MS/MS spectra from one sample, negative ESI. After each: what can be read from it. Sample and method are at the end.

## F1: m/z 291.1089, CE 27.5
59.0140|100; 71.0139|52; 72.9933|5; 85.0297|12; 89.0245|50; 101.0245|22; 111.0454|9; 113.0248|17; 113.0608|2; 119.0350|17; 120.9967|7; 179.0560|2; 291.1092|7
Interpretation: C12H19O8-; most likely C12H20O8 as [M-H]-. No structure assigned. (p = 0.98).
Assigned peaks: 59.0140 C2H3O2-; 71.0139 C3H3O2-; 72.9933 C2HO3-; 85.0297 C4H5O2-; 89.0245 C3H5O3-; 101.0245 C4H5O3-; 111.0454 C6H7O2-; 113.0248 C5H5O3-; 119.0350 C4H7O4-; 291.1092 C12H19O8- precursor
Chance of each structure for C12H20O8 [M-H]-: CC(=CCCOC1OC(CO)C(O)C(O)C1O)C(=O)O: 0.06; O=C(O)CC=CCCOC1OC(CO)C(O)C(O)C1O (in silico): 0.04; something else: 0.90

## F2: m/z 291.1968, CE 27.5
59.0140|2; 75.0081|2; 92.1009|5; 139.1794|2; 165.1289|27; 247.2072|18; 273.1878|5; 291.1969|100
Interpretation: C18H27O3-; most likely C18H28O3 as [M-H]-. No structure assigned. (p = 0.96).
Assigned peaks: 59.0140 C2H3O2-; 75.0081 C2H3O3-; 165.1289 C11H17O-; 247.2072 C17H27O-; 291.1969 C18H27O3- precursor
Chance of each structure for C18H28O3 [M-H]-: 8-[3-oxo-2-[(E)-pent-2-enyl]cyclopenten-1-yl]octanoic acid, CCC=CCC1=C(CCCCCCCC(=O)O)CCC1=O: 0.28; 10-OPDA, CCC=CCC1C=CC(=O)C1CCCCCCCC(=O)O: 0.12; CCCCC=CC1CCC(=O)C1CC=CCCCC(=O)O: 0.04; something else: 0.56

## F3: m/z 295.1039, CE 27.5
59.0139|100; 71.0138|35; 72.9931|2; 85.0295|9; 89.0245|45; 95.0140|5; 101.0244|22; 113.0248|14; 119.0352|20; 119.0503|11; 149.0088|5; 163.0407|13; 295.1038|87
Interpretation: C11H19O9-; most likely C11H20O9 as [M-H]-. No structure assigned. (p = 0.98).
Assigned peaks: 59.0139 C2H3O2-; 71.0138 C3H3O2-; 85.0295 C4H5O2-; 89.0245 C3H5O3-; 95.0140 C5H3O2-; 101.0244 C4H5O3-; 113.0248 C5H5O3-; 119.0352 C4H7O4-; 119.0503 C8H7O-; 149.0088 C4H5O6-; 163.0407 C9H7O3-; 295.1038 C11H19O9- precursor

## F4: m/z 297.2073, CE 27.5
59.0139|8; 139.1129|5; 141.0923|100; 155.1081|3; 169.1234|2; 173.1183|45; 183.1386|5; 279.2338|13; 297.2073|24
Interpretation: Ion formula probably C17H29O4-. (p = 0.88).
Assigned peaks: 59.0139 C2H3O2-; 139.1129 C9H15O-; 141.0923 C8H13O2-; 173.1183 C9H17O3-; 183.1386 C11H19O2-; 297.2073 C17H29O4- precursor

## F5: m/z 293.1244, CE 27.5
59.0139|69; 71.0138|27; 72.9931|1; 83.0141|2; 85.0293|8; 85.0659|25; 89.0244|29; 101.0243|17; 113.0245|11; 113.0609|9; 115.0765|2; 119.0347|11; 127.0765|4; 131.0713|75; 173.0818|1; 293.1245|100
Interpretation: Composition C12H21O8-; not identified further. (p = 1.00).
Assigned peaks: 59.0139 C2H3O2-; 71.0138 C3H3O2-; 85.0293 C4H5O2-; 85.0659 C5H9O-; 89.0244 C3H5O3-; 101.0243 C4H5O3-; 113.0245 C5H5O3-; 113.0609 C6H9O2-; 119.0347 C4H7O4-; 127.0765 C7H11O2-; 131.0713 C6H11O3-; 293.1245 C12H21O8- precursor

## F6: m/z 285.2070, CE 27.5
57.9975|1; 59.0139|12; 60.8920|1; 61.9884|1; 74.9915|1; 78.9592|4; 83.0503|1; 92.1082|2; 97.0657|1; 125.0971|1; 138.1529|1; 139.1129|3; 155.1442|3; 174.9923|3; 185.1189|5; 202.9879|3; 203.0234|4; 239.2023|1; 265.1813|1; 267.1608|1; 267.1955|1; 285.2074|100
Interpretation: Composition C16H29O4-; not identified further. (p = 0.99).
Assigned peaks: 59.0139 C2H3O2-; 83.0503 C5H7O-; 97.0657 C6H9O-; 125.0971 C8H13O-; 139.1129 C9H15O-; 155.1442 C10H19O-; 185.1189 C10H17O3-; 239.2023 C15H27O2-; 285.2074 C16H29O4- precursor

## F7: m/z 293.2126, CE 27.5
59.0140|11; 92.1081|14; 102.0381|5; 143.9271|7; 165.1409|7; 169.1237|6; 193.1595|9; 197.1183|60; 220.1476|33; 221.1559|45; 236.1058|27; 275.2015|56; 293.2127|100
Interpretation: Composition C18H29O3-; not identified further. (p = 1.00).
Assigned peaks: 59.0140 C2H3O2-; 169.1237 C10H17O2-; 193.1595 C13H21O-; 197.1183 C11H17O3-; 220.1476 C14H20O2-•; 275.2015 C18H27O2-; 293.2127 C18H29O3- precursor

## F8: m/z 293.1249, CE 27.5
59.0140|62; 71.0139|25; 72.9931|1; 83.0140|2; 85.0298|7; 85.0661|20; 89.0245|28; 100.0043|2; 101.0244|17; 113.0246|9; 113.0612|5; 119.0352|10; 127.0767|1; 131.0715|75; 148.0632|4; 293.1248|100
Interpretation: C12H21O8-; most likely C12H22O8 as [M-H]-. No structure assigned. (p = 0.99).
Assigned peaks: 59.0140 C2H3O2-; 71.0139 C3H3O2-; 85.0298 C4H5O2-; 85.0661 C5H9O-; 89.0245 C3H5O3-; 101.0244 C4H5O3-; 113.0246 C5H5O3-; 113.0612 C6H9O2-; 119.0352 C4H7O4-; 131.0715 C6H11O3-; 293.1248 C12H21O8- precursor

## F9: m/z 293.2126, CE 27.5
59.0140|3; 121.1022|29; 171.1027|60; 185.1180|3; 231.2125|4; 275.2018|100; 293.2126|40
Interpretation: C18H30O3, seen as [M-H]-: FA 18:3;O. The places of the oxygens and of any double bond are not determined. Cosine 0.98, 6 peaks.
Assigned peaks: 59.0140 C2H3O2-; 121.1022 C9H13-; 171.1027 C9H15O3-; 185.1180 C10H17O3-; 231.2125 C17H27-; 275.2018 C18H27O2-; 293.2126 C18H29O3- precursor

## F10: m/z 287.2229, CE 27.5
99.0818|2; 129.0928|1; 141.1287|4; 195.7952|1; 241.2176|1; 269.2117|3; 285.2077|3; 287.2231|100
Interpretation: Composition C16H31O4-; not identified further. (p = 1.00).
Assigned peaks: 99.0818 C6H11O-; 129.0928 C7H13O2-; 141.1287 C9H17O-; 241.2176 C15H29O2-; 269.2117 C16H29O3-; 287.2231 C16H31O4- precursor

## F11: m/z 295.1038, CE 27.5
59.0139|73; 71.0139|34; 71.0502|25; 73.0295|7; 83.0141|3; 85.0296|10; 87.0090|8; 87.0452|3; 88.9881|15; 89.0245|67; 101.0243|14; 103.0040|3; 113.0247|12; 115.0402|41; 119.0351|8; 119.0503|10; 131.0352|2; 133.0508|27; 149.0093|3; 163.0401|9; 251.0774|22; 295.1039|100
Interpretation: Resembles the [M-H]- spectrum of Trehalose (OCC1OC(OC2OC(CO)C(O)C(O)C2O)C(O)C(O)C1O, m/z 341.1089); the precursor differs by -CH2O2. That gives C11H20O9 ([M-H]-). The formula is firmer than the structure. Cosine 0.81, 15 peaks.
Assigned peaks: 59.0139 C2H3O2-; 71.0139 C3H3O2-; 73.0295 C3H5O2-; 83.0141 C4H3O2-; 85.0296 C4H5O2-; 87.0090 C3H3O3-; 89.0245 C3H5O3-; 101.0243 C4H5O3-; 113.0247 C5H5O3-; 115.0402 C5H7O3-; 119.0351 C4H7O4-; 131.0352 C5H7O4-; 133.0508 C5H9O4-; 295.1039 C11H19O9- precursor

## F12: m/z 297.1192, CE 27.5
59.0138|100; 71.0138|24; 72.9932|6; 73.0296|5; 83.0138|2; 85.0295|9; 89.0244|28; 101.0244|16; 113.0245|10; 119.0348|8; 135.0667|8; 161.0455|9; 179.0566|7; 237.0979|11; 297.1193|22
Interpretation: Composition C11H21O9-; not identified further. (p = 1.00).
Assigned peaks: 59.0138 C2H3O2-; 71.0138 C3H3O2-; 72.9932 C2HO3-; 73.0296 C3H5O2-; 85.0295 C4H5O2-; 89.0244 C3H5O3-; 101.0244 C4H5O3-; 113.0245 C5H5O3-; 119.0348 C4H7O4-; 135.0667 C5H11O4-; 161.0455 C6H9O5-; 179.0566 C6H11O6-; 237.0979 C9H17O7-; 297.1193 C11H21O9- precursor

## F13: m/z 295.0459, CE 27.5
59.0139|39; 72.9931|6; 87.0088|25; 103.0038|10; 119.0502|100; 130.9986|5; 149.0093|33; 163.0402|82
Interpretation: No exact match. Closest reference: caftaric acid, O=C(C=Cc1ccc(O)c(O)c1)OC(C(=O)O)C(O)C(=O)O ([M-H]- 311.0409), shifted by -15.9949 (-O). Formula C13H12O8, [M-H]-. Reads as one oxygen fewer (a deoxy form). The scaffold is a hypothesis.
Assigned peaks: 59.0139 C2H3O2-; 72.9931 C2HO3-; 87.0088 C3H3O3-; 103.0038 C3H3O4-; 119.0502 C8H7O-; 130.9986 C4H3O5-; 149.0093 C4H5O6-; 163.0402 C9H7O3-

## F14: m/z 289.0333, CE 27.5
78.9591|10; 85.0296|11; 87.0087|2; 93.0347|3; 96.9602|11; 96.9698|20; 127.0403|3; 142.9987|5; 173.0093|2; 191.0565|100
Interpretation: Composition C7H14O10P-; not identified further. (p = 1.00).
Assigned peaks: 78.9591 O3P-; 85.0296 C4H5O2-; 96.9698 H2O4P-; 142.9987 C5H3O5-; 191.0565 C7H11O6-

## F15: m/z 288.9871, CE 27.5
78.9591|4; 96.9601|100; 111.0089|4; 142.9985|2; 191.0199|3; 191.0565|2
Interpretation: C6H9O11S-; most likely C6H10O11S as [M-H]-. No structure assigned. (p = 0.99).
Assigned peaks: 96.9601 HO4S-
Chance of each structure for C6H10O11S [M-H]-: O=C(O)C(O)C(O)C(OS(=O)(=O)O)C(O)C(=O)O (in silico): 0.13; 3,4,5,6-tetrahydroxy-2-sulfooxyoxane-2-carboxylic acid, O=C(O)C1(OS(=O)(=O)O)OC(O)C(O)C(O)C1O: 0.07; sulfo 2,3,4,5-tetrahydroxy-6-oxohexaneperoxoate, O=CC(O)C(O)C(O)C(O)C(=O)OOS(=O)(=O)O: 0.05; O=C(O)C(O)C(O)C(O)C(OS(=O)(=O)O)C(=O)O (in silico): 0.04; something else: 0.71

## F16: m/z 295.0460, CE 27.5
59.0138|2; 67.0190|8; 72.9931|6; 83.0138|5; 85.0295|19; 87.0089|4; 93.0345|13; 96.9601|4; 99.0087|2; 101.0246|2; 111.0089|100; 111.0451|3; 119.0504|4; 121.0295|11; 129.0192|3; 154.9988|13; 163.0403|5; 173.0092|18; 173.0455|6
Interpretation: C13H11O8-; most likely C13H12O8 as [M-H]-. No structure assigned. Likely class: Carboxylic acids and derivatives. (p = 0.99).
Assigned peaks: 67.0190 C4H3O-; 72.9931 C2HO3-; 83.0138 C4H3O2-; 85.0295 C4H5O2-; 87.0089 C3H3O3-; 93.0345 C6H5O-; 111.0089 C5H3O3-; 119.0504 C8H7O-; 121.0295 C7H5O2-; 163.0403 C9H7O3-; 173.0092 C6H5O6-
Chance of each structure for C13H12O8 [M-H]-: 1-benzoyloxypropane-1,2,3-tricarboxylic acid, O=C(O)CC(C(=O)O)C(OC(=O)c1ccccc1)C(=O)O: 0.15; 2-benzoyloxypropane-1,2,3-tricarboxylic acid, O=C(O)CC(CC(=O)O)(OC(=O)c1ccccc1)C(=O)O: 0.08; 2-(2-benzoyloxy-2-oxoethyl)-2-hydroxybutanedioic acid, O=C(O)CC(O)(CC(=O)OC(=O)c1ccccc1)C(=O)O: 0.04; something else: 0.73

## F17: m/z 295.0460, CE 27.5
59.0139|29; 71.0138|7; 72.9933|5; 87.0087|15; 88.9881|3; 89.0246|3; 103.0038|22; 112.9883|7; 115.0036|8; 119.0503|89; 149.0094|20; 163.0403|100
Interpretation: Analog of caftaric acid (O=C(C=Cc1ccc(O)c(O)c1)OC(C(=O)O)C(O)C(=O)O); mass difference -15.9949, -O. Likely C13H12O8, observed as [M-H]-. Most simply one oxygen fewer (a deoxy form), position undetermined. Treat the relationship as a lead only. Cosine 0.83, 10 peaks.
Assigned peaks: 59.0139 C2H3O2-; 71.0138 C3H3O2-; 72.9933 C2HO3-; 87.0087 C3H3O3-; 89.0246 C3H5O3-; 103.0038 C3H3O4-; 112.9883 C4HO4-; 115.0036 C4H3O4-; 119.0503 C8H7O-; 149.0094 C4H5O6-; 163.0403 C9H7O3-

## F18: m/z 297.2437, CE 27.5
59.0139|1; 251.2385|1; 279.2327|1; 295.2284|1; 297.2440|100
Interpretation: Composition C18H33O3-; not identified further. (p = 1.00).
Assigned peaks: 59.0139 C2H3O2-; 251.2385 C17H31O-; 279.2327 C18H31O2-; 297.2440 C18H33O3- precursor

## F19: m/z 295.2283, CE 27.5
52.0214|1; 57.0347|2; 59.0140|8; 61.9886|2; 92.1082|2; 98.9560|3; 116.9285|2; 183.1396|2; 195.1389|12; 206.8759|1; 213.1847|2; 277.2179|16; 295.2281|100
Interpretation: Composition C18H31O3-; not identified further. (p = 1.00).
Assigned peaks: 57.0347 C3H5O-; 59.0140 C2H3O2-; 183.1396 C11H19O2-; 195.1389 C12H19O2-; 277.2179 C18H29O2-; 295.2281 C18H31O3- precursor

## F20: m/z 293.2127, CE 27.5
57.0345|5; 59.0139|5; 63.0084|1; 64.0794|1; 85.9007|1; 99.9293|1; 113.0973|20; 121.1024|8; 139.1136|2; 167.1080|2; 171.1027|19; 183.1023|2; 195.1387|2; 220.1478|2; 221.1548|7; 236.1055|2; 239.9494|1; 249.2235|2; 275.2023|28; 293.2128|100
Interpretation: Composition C18H29O3-; not identified further. (p = 1.00).
Assigned peaks: 57.0345 C3H5O-; 59.0139 C2H3O2-; 113.0973 C7H13O-; 121.1024 C9H13-; 139.1136 C9H15O-; 167.1080 C10H15O2-; 171.1027 C9H15O3-; 183.1023 C10H15O3-; 195.1387 C12H19O2-; 221.1548 C14H21O2-; 249.2235 C17H29O-; 275.2023 C18H27O2-; 293.2128 C18H29O3- precursor

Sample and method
Study organism: Crataegus pinnatifida
Instrument: Q Exactive
Title: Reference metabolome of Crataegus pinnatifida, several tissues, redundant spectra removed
